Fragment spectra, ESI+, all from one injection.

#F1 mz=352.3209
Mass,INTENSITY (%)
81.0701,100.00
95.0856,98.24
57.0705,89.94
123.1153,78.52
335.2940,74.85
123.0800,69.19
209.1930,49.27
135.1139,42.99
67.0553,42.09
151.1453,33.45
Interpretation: Ion formula C22H42NO2+; adduct and structure open. Elutes at 106.5 min.
Peak assignments: 335.2940: C22H39O2+ loss of NH3 | 123.0800: C8H11O+ | 95.0856: C7H11+ | 81.0701: C6H9+ | 57.0705: C4H9+

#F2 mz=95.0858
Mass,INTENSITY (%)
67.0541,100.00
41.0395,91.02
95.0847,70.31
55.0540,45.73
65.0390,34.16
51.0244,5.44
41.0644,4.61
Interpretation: Ion formula C7H11+; adduct and structure open. Elutes at 106.8 min.
Peak assignments: 95.0847: C7H11+ precursor | 67.0541: C5H7+ loss of C2H4 | 65.0390: C5H5+ loss of C2H6 | 55.0540: C4H7+ loss of C3H4 | 41.0395: C3H5+ loss of C4H6

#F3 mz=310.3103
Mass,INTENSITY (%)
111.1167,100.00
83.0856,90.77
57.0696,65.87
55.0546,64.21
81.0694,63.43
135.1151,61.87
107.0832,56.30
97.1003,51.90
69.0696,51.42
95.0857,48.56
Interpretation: Ion formula C20H40NO+; adduct and structure open. Elutes at 106.9 min.
Peak assignments: 111.1167: C8H15+ loss of C12H25NO | 97.1003: C7H13+ | 95.0857: C7H11+ | 83.0856: C6H11+ | 81.0694: C6H9+ | 69.0696: C5H9+ | 57.0696: C4H9+ | 55.0546: C4H7+

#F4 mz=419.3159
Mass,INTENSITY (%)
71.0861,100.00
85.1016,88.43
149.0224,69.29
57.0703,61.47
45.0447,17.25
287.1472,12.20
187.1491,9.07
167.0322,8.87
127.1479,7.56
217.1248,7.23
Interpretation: Neutral formula C26H42O4 ([M+H]+); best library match Bis(3,5,5-trimethylhexyl) phthalate, SMILES C(C)(CCOC(=O)c1ccccc1C(=O)OCCC(C)CC(C)(C)C)CC(C)(C)C. No standard was run, so an isomer is possible. Elutes at 102.7 min.
Peak assignments: 149.0224: C8H5O3+ | 127.1479: C9H19+ | 85.1016: C6H13+ | 71.0861: C5H11+ | 57.0703: C4H9+

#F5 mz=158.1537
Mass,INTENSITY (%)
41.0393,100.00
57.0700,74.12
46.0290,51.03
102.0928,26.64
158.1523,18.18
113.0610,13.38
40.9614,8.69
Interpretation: Ion C9H20NO+, likely [M+H]+ of C9H19NO; structure open. Elutes at 104.4 min.
Peak assignments: 158.1523: C9H20NO+ precursor | 57.0700: C4H9+ loss of C5H11NO | 46.0290: CH4NO+ loss of C8H16 | 41.0393: C3H5+ loss of C6H15NO

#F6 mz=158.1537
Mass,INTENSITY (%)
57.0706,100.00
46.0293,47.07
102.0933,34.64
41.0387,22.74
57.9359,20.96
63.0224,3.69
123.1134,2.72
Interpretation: Ion C9H20NO+, likely [M+H]+ of C9H19NO; structure open. Elutes at 105.8 min.
Peak assignments: 57.0706: C4H9+ loss of C5H11NO | 46.0293: CH4NO+ loss of C8H16 | 41.0387: C3H5+ loss of C6H15NO

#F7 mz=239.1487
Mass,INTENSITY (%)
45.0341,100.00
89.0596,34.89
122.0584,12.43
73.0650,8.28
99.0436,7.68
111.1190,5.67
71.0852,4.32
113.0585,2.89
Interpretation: Ion C10H23O6+, likely [M+H]+ of C10H22O6; structure open. Elutes at 103.1 min.
Chance of each structure for C10H22O6 [M+H]+: pentaethylene glycol, OCCOCCOCCOCCOCCO (0.30) | something else (0.70)
Peak assignments: 99.0436: C5H7O2+ loss of C5H16O4 | 89.0596: C4H9O2+ loss of C6H14O4 | 73.0650: C4H9O+ loss of C6H14O5 | 71.0852: C5H11+ loss of C5H12O6 | 45.0341: C2H5O+ loss of C8H18O5

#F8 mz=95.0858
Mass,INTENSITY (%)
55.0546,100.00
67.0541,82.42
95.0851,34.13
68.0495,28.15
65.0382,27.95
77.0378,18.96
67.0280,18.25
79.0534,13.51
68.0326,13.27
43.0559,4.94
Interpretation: Ion formula C7H11+; adduct and structure open. Elutes at 105.6 min.
Peak assignments: 95.0851: C7H11+ precursor | 79.0534: C6H7+ loss of CH4 | 67.0541: C5H7+ loss of C2H4 | 65.0382: C5H5+ loss of C2H6 | 55.0546: C4H7+ loss of C3H4

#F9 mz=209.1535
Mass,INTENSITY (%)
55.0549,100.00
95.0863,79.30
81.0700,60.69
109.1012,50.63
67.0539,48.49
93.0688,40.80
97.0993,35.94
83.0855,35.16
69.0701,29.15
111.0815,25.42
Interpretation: Ion formula C13H21O2+; adduct and structure open. Elutes at 104.8 min.
Peak assignments: 109.1012: C8H13+ loss of C5H8O2 | 95.0863: C7H11+ loss of C6H10O2 | 93.0688: C7H9+ loss of C6H12O2 | 83.0855: C6H11+ loss of C7H10O2 | 81.0700: C6H9+ loss of C7H12O2 | 69.0701: C5H9+ loss of C8H12O2 | 67.0539: C5H7+ loss of C8H14O2 | 55.0549: C4H7+ loss of C9H14O2

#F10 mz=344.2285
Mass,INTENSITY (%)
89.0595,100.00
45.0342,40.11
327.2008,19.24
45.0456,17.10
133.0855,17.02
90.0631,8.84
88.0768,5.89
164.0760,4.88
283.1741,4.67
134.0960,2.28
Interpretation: [M+NH4]+ of C14H30O8: heptaethylene glycol, OCCOCCOCCOCCOCCOCCOCCO. Elutes at 103.6 min.
Chance of each structure for C14H30O8 [M+NH4]+: heptaethylene glycol, OCCOCCOCCOCCOCCOCCOCCO (0.95) | something else (0.05)
Peak assignments: 327.2008: C14H31O8+ loss of NH3 | 283.1741: C12H27O7+ (*OCCOCCOCCOCCOCCOCCO) | 133.0855: C6H13O3+ (*CCOCCOCCO) | 89.0595: C4H9O2+ (*CCOCCO) | 45.0342: C2H5O+

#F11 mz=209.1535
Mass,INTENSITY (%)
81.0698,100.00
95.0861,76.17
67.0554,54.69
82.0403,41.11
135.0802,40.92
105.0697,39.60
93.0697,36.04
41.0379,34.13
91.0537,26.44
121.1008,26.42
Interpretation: Ion formula C13H21O2+; adduct and structure open. Elutes at 105.4 min.
Peak assignments: 135.0802: C9H11O+ loss of C4H10O | 121.1008: C9H13+ loss of C4H8O2 | 105.0697: C8H9+ loss of C5H12O2 | 95.0861: C7H11+ loss of C6H10O2 | 93.0697: C7H9+ loss of C6H12O2 | 91.0537: C7H7+ loss of C6H14O2 | 81.0698: C6H9+ loss of C7H12O2 | 41.0379: C3H5+ loss of C10H16O2

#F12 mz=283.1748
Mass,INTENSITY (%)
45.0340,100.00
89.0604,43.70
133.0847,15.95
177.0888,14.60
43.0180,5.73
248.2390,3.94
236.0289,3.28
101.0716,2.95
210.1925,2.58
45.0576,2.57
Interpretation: [M+H]+ of C12H26O7: Hexaethylene glycol, OCCOCCOCCOCCOCCOCCO, or an isomer much like it. Elutes at 103.4 min.
Chance of each structure for C12H26O7 [M+H]+: Hexaethylene glycol, OCCOCCOCCOCCOCCOCCO (0.48) | something else (0.52)
Peak assignments: 89.0604: C4H9O2+ loss of C8H18O5 | 45.0340: C2H5O+ | 43.0180: C2H3O+

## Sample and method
Organism or sample type: Homo sapiens
Mass spectrometer: 6545 Q-TOF LC/MS
Sample metadata: dose: 10 uL injection
Title: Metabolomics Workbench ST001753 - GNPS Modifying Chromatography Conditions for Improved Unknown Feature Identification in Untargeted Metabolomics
